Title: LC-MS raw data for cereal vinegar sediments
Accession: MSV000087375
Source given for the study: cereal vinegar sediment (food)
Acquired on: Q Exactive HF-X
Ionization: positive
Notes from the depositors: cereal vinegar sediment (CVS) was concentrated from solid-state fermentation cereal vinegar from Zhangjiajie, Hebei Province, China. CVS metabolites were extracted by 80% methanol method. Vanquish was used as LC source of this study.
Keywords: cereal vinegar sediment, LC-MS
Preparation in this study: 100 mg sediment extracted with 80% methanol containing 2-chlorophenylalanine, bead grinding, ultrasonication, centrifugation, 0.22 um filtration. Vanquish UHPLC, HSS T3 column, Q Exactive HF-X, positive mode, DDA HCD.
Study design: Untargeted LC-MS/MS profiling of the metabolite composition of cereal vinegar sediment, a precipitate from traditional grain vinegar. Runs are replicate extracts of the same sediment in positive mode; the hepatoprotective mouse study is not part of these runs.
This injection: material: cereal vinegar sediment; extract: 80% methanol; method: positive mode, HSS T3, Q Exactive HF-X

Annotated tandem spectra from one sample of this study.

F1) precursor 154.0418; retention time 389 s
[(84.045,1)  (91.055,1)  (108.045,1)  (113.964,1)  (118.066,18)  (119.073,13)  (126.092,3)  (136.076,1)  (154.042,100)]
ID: Ion formula C8H9ClN+; adduct and structure open. Estimated probability 0.99.
Possible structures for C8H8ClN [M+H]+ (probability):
- 5-chloro-2,3-dihydro-1H-indole, Clc1ccc2c(c1)CCN2 0.12
- 4-chloro-2,3-dihydro-1H-indole, Clc1cccc2c1CCN2 0.08
- 7-chloro-2,3-dihydro-1H-indole, Clc1cccc2c1NCC2 0.07
- 6-chloro-2,3-dihydro-1H-indole, Clc1ccc2c(c1)NCC2 0.03
- none of these 0.70
Assigned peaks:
- 91.055: C7H7+ (CH2ClN lost)
- 118.066: C8H8N+ (HCl lost)
- 119.073: C8H9N+•
- 154.042: C8H9ClN+ precursor

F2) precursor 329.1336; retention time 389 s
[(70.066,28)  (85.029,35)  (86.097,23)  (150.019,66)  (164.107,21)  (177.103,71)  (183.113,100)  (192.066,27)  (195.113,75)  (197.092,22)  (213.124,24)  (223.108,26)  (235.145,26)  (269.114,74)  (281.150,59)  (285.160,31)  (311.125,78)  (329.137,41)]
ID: Formula only (level 4): C14H20N2O7, [M+H]+.
Assigned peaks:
- 70.066: C4H8N+
- 85.029: C4H5O2+
- 86.097: C5H12N+
- 150.019: C7H4NO3+
- 164.107: C10H14NO+
- 177.103: C10H13N2O+
- 183.113: C9H15N2O2+
- 192.066: C10H10NO3+
- 195.113: C10H15N2O2+
- 197.092: C9H13N2O3+
- 213.124: C10H17N2O3+
- 223.108: C11H15N2O3+
- 269.114: C12H17N2O5+ (C2H4O2 lost)
- 311.125: C14H19N2O6+ (H2O lost)
- 329.137: C14H21N2O7+ precursor

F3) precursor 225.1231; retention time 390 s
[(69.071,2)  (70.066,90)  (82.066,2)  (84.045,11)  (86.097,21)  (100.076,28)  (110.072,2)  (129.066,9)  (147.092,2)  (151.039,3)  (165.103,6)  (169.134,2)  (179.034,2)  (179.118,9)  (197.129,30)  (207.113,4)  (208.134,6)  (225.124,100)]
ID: Ion formula C11H17N2O3+; adduct and structure open. Estimated probability 0.98.
Assigned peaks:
- 70.066: C4H8N+
- 84.045: C4H6NO+
- 86.097: C5H12N+
- 100.076: C5H10NO+
- 129.066: C5H9N2O2+ (C6H8O lost)
- 165.103: C9H13N2O+ (C2H4O2 lost)
- 179.118: C10H15N2O+ (CH2O2 lost)
- 197.129: C10H17N2O2+ (CO lost)
- 207.113: C11H15N2O2+ (H2O lost)
- 225.124: C11H17N2O3+ precursor

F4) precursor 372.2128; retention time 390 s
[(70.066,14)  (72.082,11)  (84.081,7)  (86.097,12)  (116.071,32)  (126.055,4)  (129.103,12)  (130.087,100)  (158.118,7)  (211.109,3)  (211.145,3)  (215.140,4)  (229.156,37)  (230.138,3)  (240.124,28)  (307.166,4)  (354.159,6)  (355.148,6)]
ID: Likely formula C17H29N3O6 ([M+H]+, ion C17H30N3O6+). Estimated probability 0.96.
Assigned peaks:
- 70.066: C4H8N+
- 72.082: C4H10N+
- 84.081: C5H10N+
- 86.097: C5H12N+
- 116.071: C5H10NO2+
- 129.103: C6H13N2O+
- 130.087: C6H12NO2+
- 158.118: C8H16NO2+
- 215.140: C10H19N2O3+
- 229.156: C11H21N2O3+
- 240.124: C12H18NO4+

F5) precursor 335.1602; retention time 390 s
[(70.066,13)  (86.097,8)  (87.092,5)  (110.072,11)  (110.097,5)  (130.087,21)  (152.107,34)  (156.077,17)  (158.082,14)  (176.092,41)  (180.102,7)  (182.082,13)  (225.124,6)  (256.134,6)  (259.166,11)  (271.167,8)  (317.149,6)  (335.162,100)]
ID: Ion C17H23N2O5+; neutral C17H22N2O5, RDBE 8; structure open.
Assigned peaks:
- 70.066: C4H8N+
- 86.097: C5H12N+
- 87.092: C4H11N2+
- 110.097: C7H12N+
- 130.087: C6H12NO2+
- 152.107: C9H14NO+
- 158.082: C7H12NO3+
- 176.092: C7H14NO4+
- 180.102: C10H14NO2+
- 182.082: C9H12NO3+
- 225.124: C11H17N2O3+
- 256.134: C16H18NO2+ (CH5NO3 lost)
- 335.162: C17H23N2O5+ precursor

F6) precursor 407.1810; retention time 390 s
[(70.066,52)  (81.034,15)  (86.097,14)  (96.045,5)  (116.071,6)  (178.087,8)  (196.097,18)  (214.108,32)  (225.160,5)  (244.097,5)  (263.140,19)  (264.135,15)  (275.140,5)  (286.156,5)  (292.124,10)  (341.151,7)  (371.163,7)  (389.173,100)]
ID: Formula C20H26N2O7 ([M+H]+), rings plus double bonds: 9. No structure assigned.
Assigned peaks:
- 70.066: C4H8N+
- 81.034: C5H5O+
- 86.097: C5H12N+
- 96.045: C5H6NO+
- 116.071: C5H10NO2+
- 178.087: C10H12NO2+
- 196.097: C10H14NO3+
- 214.108: C10H16NO4+
- 244.097: C14H14NO3+
- 263.140: C14H19N2O3+
- 275.140: C15H19N2O3+
- 341.151: C19H21N2O4+ (CH6O3 lost)
- 371.163: C20H23N2O5+ (2 H2O lost)
- 389.173: C20H25N2O6+ (H2O lost)

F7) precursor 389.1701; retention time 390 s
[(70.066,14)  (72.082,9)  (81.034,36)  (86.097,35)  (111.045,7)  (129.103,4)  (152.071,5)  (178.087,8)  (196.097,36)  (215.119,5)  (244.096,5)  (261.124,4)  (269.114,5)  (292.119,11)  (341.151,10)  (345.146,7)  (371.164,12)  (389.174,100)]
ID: Tentative composition C20H25N2O6+. Estimated probability 0.84.
Assigned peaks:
- 70.066: C4H8N+
- 72.082: C4H10N+
- 81.034: C5H5O+
- 86.097: C5H12N+
- 111.045: C6H7O2+
- 129.103: C6H13N2O+
- 152.071: C8H10NO2+
- 178.087: C10H12NO2+
- 196.097: C10H14NO3+
- 215.119: C13H15N2O+
- 261.124: C14H17N2O3+
- 269.114: C12H17N2O5+
- 292.119: C15H18NO5+ (C5H7NO lost)
- 341.151: C19H21N2O4+ (CH4O2 lost)
- 345.146: C18H21N2O5+ (C2H4O lost)
- 389.174: C20H25N2O6+ precursor

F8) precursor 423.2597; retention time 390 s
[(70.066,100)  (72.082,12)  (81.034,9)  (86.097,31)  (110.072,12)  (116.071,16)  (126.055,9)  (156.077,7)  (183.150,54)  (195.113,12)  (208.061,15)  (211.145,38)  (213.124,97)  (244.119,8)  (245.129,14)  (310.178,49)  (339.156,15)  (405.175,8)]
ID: Likely formula C21H34N4O5 ([M+H]+, ion C21H35N4O5+). Estimated probability 1.00.
Assigned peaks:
- 70.066: C4H8N+
- 72.082: C4H10N+
- 81.034: C5H5O+
- 86.097: C5H12N+
- 110.072: C5H8N3+
- 116.071: C5H10NO2+
- 126.055: C6H8NO2+
- 156.077: C6H10N3O2+
- 183.150: C10H19N2O+
- 195.113: C10H15N2O2+
- 208.061: C10H10NO4+
- 211.145: C11H19N2O2+
- 213.124: C10H17N2O3+
- 244.119: C11H18NO5+
- 245.129: C14H17N2O2+
- 310.178: C15H24N3O4+

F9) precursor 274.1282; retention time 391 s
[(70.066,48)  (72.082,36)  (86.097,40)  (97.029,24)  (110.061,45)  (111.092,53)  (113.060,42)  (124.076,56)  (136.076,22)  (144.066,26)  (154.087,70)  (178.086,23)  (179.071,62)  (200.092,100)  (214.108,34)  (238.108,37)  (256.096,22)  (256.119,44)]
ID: Ion formula C12H20NO6+; adduct and structure open. Estimated probability 1.00.
Assigned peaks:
- 70.066: C4H8N+
- 72.082: C4H10N+
- 86.097: C5H12N+
- 97.029: C5H5O2+
- 110.061: C6H8NO+
- 113.060: C6H9O2+
- 124.076: C7H10NO+
- 136.076: C8H10NO+
- 144.066: C6H10NO3+
- 154.087: C8H12NO2+
- 178.086: C10H12NO2+ (C2H8O4 lost)
- 179.071: C10H11O3+ (C2H9NO3 lost)
- 200.092: C9H14NO4+ (C3H6O2 lost)
- 214.108: C10H16NO4+ (C2H4O2 lost)
- 238.108: C12H16NO4+ (2 H2O lost)
- 256.096: C12H16O6+•
- 256.119: C12H18NO5+ (H2O lost)

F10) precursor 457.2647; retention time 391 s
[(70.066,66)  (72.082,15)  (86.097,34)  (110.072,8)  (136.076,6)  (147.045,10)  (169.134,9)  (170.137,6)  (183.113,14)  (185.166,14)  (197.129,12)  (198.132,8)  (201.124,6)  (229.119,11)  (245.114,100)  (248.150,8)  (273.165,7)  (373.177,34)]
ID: Likely formula C21H36N4O7 ([M+H]+, ion C21H37N4O7+). Estimated probability 0.98.
Assigned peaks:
- 70.066: C4H8N+
- 72.082: C4H10N+
- 86.097: C5H12N+
- 110.072: C5H8N3+
- 136.076: C8H10NO+
- 147.045: C9H7O2+
- 169.134: C9H17N2O+
- 183.113: C9H15N2O2+
- 185.166: C10H21N2O+
- 197.129: C10H17N2O2+
- 201.124: C9H17N2O3+
- 229.119: C10H17N2O4+
- 245.114: C10H17N2O5+
- 248.150: C11H22NO5+

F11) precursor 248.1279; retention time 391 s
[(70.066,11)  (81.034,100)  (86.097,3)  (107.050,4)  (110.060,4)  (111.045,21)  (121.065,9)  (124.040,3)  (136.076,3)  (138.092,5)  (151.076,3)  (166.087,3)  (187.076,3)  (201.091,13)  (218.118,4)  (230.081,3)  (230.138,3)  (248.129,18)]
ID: Ion formula C14H18NO3+; adduct and structure open. May be an in-source fragment. Estimated probability 1.00.
Assigned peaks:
- 70.066: C4H8N+
- 81.034: C5H5O+
- 107.050: C7H7O+
- 111.045: C6H7O2+
- 121.065: C8H9O+
- 138.092: C8H12NO+
- 201.091: C13H13O2+ (CH5NO lost)
- 218.118: C13H16NO2+ (CH2O lost)
- 248.129: C14H18NO3+ precursor

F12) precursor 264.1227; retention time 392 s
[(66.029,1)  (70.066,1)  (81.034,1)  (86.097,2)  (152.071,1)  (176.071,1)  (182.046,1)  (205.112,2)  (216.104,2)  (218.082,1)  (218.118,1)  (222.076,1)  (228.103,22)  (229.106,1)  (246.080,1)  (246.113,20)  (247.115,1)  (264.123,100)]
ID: Ion formula C14H18NO4+; adduct and structure open. Estimated probability 1.00.
Assigned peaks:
- 70.066: C4H8N+
- 81.034: C5H5O+
- 86.097: C5H12N+
- 152.071: C8H10NO2+
- 182.046: C8H8NO4+ (C6H10 lost)
- 218.082: C12H12NO3+ (C2H6O lost)
- 218.118: C13H16NO2+ (CH2O2 lost)
- 222.076: C11H12NO4+ (C3H6 lost)
- 228.103: C14H14NO2+ (2 H2O lost)
- 246.113: C14H16NO3+ (H2O lost)
- 264.123: C14H18NO4+ precursor

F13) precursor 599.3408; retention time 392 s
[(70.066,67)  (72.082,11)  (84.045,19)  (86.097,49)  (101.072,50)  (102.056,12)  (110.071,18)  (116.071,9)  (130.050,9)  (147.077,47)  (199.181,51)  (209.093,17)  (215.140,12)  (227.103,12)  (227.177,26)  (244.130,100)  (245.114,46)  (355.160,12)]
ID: Likely formula C27H46N6O9 ([M+H]+, ion C27H47N6O9+). Estimated probability 0.99.
Assigned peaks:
- 70.066: C4H8N+
- 72.082: C4H10N+
- 84.045: C4H6NO+
- 86.097: C5H12N+
- 101.072: C4H9N2O+
- 102.056: C4H8NO2+
- 110.071: C5H8N3+
- 116.071: C5H10NO2+
- 130.050: C5H8NO3+
- 147.077: C5H11N2O3+
- 199.181: C11H23N2O+
- 209.093: C10H13N2O3+
- 215.140: C10H19N2O3+
- 227.103: C10H15N2O4+
- 227.177: C12H23N2O2+
- 244.130: C10H18N3O4+
- 245.114: C10H17N2O5+

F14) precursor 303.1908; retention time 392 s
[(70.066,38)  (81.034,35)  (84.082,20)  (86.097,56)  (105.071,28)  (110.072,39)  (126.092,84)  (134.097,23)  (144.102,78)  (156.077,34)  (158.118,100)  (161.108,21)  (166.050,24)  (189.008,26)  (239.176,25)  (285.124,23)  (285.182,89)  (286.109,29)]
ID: Likely formula C14H26N2O5 ([M+H]+, ion C14H27N2O5+). Estimated probability 0.88.
Assigned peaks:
- 70.066: C4H8N+
- 81.034: C5H5O+
- 84.082: C5H10N+
- 86.097: C5H12N+
- 105.071: C8H9+
- 126.092: C7H12NO+
- 134.097: C9H12N+
- 144.102: C7H14NO2+
- 158.118: C8H16NO2+
- 161.108: C10H13N2+
- 166.050: C8H8NO3+
- 239.176: C13H23N2O2+ (CH2O2 + H2O lost)
- 285.182: C14H25N2O4+ (H2O lost)

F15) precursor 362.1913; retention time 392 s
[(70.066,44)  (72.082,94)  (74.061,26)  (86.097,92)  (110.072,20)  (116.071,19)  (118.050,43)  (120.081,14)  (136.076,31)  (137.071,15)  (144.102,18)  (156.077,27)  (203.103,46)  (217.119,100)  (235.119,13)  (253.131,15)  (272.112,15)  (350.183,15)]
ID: Likely formula C15H27N3O7 ([M+H]+, ion C15H28N3O7+). Estimated probability 0.99.
Assigned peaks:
- 70.066: C4H8N+
- 72.082: C4H10N+
- 74.061: C3H8NO+
- 86.097: C5H12N+
- 110.072: C5H8N3+
- 116.071: C5H10NO2+
- 118.050: C4H8NO3+
- 120.081: C8H10N+
- 136.076: C8H10NO+
- 137.071: C7H9N2O+
- 144.102: C7H14NO2+
- 156.077: C6H10N3O2+
- 203.103: C8H15N2O4+
- 217.119: C9H17N2O4+
- 235.119: C10H19O6+

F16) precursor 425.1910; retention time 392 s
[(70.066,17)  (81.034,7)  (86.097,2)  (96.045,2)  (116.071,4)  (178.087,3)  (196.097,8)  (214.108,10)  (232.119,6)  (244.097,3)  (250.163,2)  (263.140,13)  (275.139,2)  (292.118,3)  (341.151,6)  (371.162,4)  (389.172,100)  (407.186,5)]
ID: Likely formula C20H28N2O8 ([M+H]+, ion C20H29N2O8+). Class: Carboxylic acids and derivatives. Estimated probability 0.99.
Possible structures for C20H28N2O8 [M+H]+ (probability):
- O=C(O)C(Cc1ccccc1)NC(=O)C1CCCN1CC(=O)C(O)C(O)C(O)CO (in silico) 0.10
- O=C(O)C(Cc1ccccc1)NC(=O)C1CCCN1CC1(O)OC(CO)C(O)C1O (in silico) 0.09
- none of these 0.81
Assigned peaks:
- 70.066: C4H8N+
- 81.034: C5H5O+
- 196.097: C10H14NO3+
- 214.108: C10H16NO4+
- 232.119: C10H18NO5+
- 263.140: C14H19N2O3+
- 341.151: C19H21N2O4+ (CH8O4 lost)
- 371.162: C20H23N2O5+ (3 H2O lost)
- 389.172: C20H25N2O6+ (2 H2O lost)

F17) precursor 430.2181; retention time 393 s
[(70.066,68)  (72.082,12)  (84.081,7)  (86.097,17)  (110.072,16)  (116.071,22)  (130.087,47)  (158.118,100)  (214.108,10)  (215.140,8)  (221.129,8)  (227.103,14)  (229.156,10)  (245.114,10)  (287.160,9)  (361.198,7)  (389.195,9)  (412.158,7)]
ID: Likely formula C19H31N3O8 ([M+H]+, ion C19H32N3O8+). Class: Carboxylic acids and derivatives. Estimated probability 0.94.
Assigned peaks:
- 70.066: C4H8N+
- 72.082: C4H10N+
- 84.081: C5H10N+
- 86.097: C5H12N+
- 110.072: C5H8N3+
- 116.071: C5H10NO2+
- 130.087: C6H12NO2+
- 158.118: C8H16NO2+
- 214.108: C10H16NO4+
- 215.140: C10H19N2O3+
- 221.129: C12H17N2O2+
- 227.103: C10H15N2O4+
- 229.156: C11H21N2O3+
- 245.114: C10H17N2O5+
- 361.198: C16H29N2O7+ (C3H3NO lost)
- 389.195: C17H29N2O8+ (C2H3N lost)

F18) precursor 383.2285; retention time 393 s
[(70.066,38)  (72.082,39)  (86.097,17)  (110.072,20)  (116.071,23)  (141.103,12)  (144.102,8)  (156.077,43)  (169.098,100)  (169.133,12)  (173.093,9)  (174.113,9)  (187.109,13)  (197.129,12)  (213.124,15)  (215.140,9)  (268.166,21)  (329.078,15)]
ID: Likely formula C18H30N4O5 ([M+H]+, ion C18H31N4O5+). Estimated probability 1.00.
Assigned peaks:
- 70.066: C4H8N+
- 72.082: C4H10N+
- 86.097: C5H12N+
- 110.072: C5H8N3+
- 116.071: C5H10NO2+
- 141.103: C7H13N2O+
- 144.102: C7H14NO2+
- 156.077: C6H10N3O2+
- 169.098: C8H13N2O2+
- 173.093: C7H13N2O3+
- 174.113: C8H16NO3+
- 187.109: C8H15N2O3+
- 197.129: C10H17N2O2+
- 213.124: C10H17N2O3+
- 215.140: C10H19N2O3+
- 268.166: C13H22N3O3+

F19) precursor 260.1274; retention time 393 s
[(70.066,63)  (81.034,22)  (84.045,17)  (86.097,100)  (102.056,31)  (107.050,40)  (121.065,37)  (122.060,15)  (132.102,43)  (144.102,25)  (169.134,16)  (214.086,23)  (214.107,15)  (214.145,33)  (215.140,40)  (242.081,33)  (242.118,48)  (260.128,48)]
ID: Ion formula C15H18NO3+; adduct and structure open. Estimated probability 0.97.
Assigned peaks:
- 70.066: C4H8N+
- 81.034: C5H5O+
- 84.045: C4H6NO+
- 86.097: C5H12N+
- 102.056: C4H8NO2+
- 107.050: C7H7O+
- 121.065: C8H9O+
- 122.060: C7H8NO+
- 144.102: C7H14NO2+
- 242.118: C15H16NO2+ (H2O lost)
- 260.128: C15H18NO3+ precursor

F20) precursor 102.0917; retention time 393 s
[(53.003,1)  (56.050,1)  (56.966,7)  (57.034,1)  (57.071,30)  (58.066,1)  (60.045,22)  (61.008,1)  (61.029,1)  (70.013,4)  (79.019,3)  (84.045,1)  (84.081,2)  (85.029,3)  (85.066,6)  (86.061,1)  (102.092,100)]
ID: Ion formula C5H12NO+; adduct and structure open. Estimated probability 1.00.
Assigned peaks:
- 57.071: C4H9+ (CH3NO lost)
- 60.045: C2H6NO+ (C3H6 lost)
- 84.081: C5H10N+ (H2O lost)
- 85.066: C5H9O+ (NH3 lost)
- 102.092: C5H12NO+ precursor

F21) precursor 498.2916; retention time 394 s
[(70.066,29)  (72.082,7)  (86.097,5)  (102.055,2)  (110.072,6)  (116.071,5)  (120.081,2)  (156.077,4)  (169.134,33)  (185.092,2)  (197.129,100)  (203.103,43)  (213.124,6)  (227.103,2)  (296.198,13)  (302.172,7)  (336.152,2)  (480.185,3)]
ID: Likely formula C23H39N5O7 ([M+H]+, ion C23H40N5O7+). Estimated probability 0.99.
Assigned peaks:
- 70.066: C4H8N+
- 72.082: C4H10N+
- 86.097: C5H12N+
- 110.072: C5H8N3+
- 116.071: C5H10NO2+
- 169.134: C9H17N2O+
- 197.129: C10H17N2O2+
- 203.103: C8H15N2O4+
- 213.124: C10H17N2O3+
- 296.198: C15H26N3O3+
- 302.172: C13H24N3O5+

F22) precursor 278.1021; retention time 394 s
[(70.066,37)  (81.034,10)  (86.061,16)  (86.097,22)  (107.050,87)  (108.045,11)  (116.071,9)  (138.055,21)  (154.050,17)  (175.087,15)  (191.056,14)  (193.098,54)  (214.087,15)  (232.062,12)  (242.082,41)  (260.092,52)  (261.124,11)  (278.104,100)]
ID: Ion formula C14H16NO5+; adduct and structure open. Estimated probability 0.98.
Assigned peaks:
- 70.066: C4H8N+
- 81.034: C5H5O+
- 86.061: C4H8NO+
- 107.050: C7H7O+
- 108.045: C6H6NO+
- 116.071: C5H10NO2+
- 138.055: C7H8NO2+
- 154.050: C7H8NO3+
- 214.087: C13H12NO2+ (CH2O2 + H2O lost)
- 232.062: C12H10NO4+ (C2H6O lost)
- 242.082: C14H12NO3+ (2 H2O lost)
- 260.092: C14H14NO4+ (H2O lost)
- 278.104: C14H16NO5+ precursor

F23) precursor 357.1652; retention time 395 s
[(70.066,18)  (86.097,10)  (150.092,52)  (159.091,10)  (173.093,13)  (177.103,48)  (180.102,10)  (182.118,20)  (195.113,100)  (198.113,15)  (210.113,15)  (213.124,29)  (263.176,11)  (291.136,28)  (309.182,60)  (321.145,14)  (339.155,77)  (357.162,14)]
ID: Ion formula C16H25N2O7+; adduct and structure open. Estimated probability 0.99.
Assigned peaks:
- 70.066: C4H8N+
- 86.097: C5H12N+
- 150.092: C9H12NO+
- 173.093: C7H13N2O3+
- 177.103: C10H13N2O+
- 180.102: C10H14NO2+
- 182.118: C10H16NO2+
- 195.113: C10H15N2O2+
- 198.113: C10H16NO3+
- 210.113: C11H16NO3+
- 213.124: C10H17N2O3+
- 291.136: C15H19N2O4+ (CH6O3 lost)
- 321.145: C16H21N2O5+ (2 H2O lost)

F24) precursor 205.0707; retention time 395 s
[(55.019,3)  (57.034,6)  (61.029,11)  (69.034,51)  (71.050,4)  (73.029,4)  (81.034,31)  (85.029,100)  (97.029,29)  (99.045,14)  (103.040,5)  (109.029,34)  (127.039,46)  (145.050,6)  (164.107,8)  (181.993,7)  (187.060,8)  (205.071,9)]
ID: Ion formula C8H13O6+; adduct and structure open. Estimated probability 1.00.
Assigned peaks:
- 57.034: C3H5O+
- 61.029: C2H5O2+
- 69.034: C4H5O+
- 71.050: C4H7O+
- 81.034: C5H5O+
- 85.029: C4H5O2+
- 97.029: C5H5O2+
- 99.045: C5H7O2+
- 103.040: C4H7O3+
- 109.029: C6H5O2+ (C2H8O4 lost)
- 127.039: C6H7O3+ (C2H6O3 lost)
- 145.050: C6H9O4+ (C2H4O2 lost)
- 187.060: C8H11O5+ (H2O lost)
- 205.071: C8H13O6+ precursor

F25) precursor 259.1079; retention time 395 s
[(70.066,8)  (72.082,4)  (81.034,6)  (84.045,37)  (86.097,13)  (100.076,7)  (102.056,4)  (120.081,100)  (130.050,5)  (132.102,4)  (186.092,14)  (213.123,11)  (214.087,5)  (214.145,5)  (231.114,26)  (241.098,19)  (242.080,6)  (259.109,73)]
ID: Ion formula C14H15N2O3+; adduct and structure open. Estimated probability 1.00.
Assigned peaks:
- 70.066: C4H8N+
- 81.034: C5H5O+
- 84.045: C4H6NO+
- 100.076: C5H10NO+
- 102.056: C4H8NO2+
- 120.081: C8H10N+
- 130.050: C5H8NO3+
- 186.092: C12H12NO+ (C2H3NO2 lost)
- 214.087: C13H12NO2+ (CH3NO lost)
- 231.114: C13H15N2O2+ (CO lost)
- 241.098: C14H13N2O2+ (H2O lost)
- 259.109: C14H15N2O3+ precursor

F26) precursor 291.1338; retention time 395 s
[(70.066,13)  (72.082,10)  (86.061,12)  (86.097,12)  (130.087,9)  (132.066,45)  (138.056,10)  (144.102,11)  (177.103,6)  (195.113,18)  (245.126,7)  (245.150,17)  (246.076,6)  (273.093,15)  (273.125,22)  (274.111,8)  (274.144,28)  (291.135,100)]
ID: Ion formula C15H19N2O4+; adduct and structure open. Estimated probability 0.99.
Assigned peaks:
- 70.066: C4H8N+
- 72.082: C4H10N+
- 86.061: C4H8NO+
- 86.097: C5H12N+
- 130.087: C6H12NO2+
- 132.066: C5H10NO3+
- 138.056: C7H8NO2+
- 144.102: C7H14NO2+
- 177.103: C10H13N2O+
- 195.113: C10H15N2O2+ (C5H4O2 lost)
- 273.125: C15H17N2O3+ (H2O lost)
- 291.135: C15H19N2O4+ precursor

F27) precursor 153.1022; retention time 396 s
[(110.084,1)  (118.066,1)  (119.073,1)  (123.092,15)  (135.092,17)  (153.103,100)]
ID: Ion formula C8H13N2O+; adduct and structure open. Estimated probability 1.00.
Assigned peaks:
- 118.066: C8H8N+ (H2O + NH3 lost)
- 123.092: C7H11N2+ (CH2O lost)
- 135.092: C8H11N2+ (H2O lost)
- 153.103: C8H13N2O+ precursor

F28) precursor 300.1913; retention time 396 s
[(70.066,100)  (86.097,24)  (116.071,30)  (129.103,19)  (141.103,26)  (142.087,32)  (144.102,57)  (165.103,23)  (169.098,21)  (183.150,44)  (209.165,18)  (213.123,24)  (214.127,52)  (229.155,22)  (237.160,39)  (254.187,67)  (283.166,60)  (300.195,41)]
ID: Likely formula C14H25N3O4 ([M+H]+, ion C14H26N3O4+). Estimated probability 0.95.
Assigned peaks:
- 70.066: C4H8N+
- 86.097: C5H12N+
- 116.071: C5H10NO2+
- 129.103: C6H13N2O+
- 141.103: C7H13N2O+
- 142.087: C7H12NO2+
- 144.102: C7H14NO2+
- 165.103: C9H13N2O+
- 169.098: C8H13N2O2+
- 183.150: C10H19N2O+
- 209.165: C12H21N2O+ (C2H5NO3 lost)
- 229.155: C11H21N2O3+ (C3H5NO lost)
- 237.160: C13H21N2O2+ (CH5NO2 lost)
- 254.187: C13H24N3O2+ (CH2O2 lost)
- 283.166: C14H23N2O4+ (NH3 lost)
- 300.195: C14H26N3O4+ precursor

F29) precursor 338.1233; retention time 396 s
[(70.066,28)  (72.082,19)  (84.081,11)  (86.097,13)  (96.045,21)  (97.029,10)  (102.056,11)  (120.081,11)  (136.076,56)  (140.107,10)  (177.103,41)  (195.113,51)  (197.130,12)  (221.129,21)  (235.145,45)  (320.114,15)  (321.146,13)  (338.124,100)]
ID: Ion formula C16H20NO7+; adduct and structure open. This ion alone may not settle the call. Estimated probability 0.92.
Assigned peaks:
- 70.066: C4H8N+
- 72.082: C4H10N+
- 84.081: C5H10N+
- 86.097: C5H12N+
- 96.045: C5H6NO+
- 97.029: C5H5O2+
- 102.056: C4H8NO2+
- 120.081: C8H10N+
- 136.076: C8H10NO+
- 140.107: C8H14NO+
- 320.114: C16H18NO6+ (H2O lost)
- 338.124: C16H20NO7+ precursor
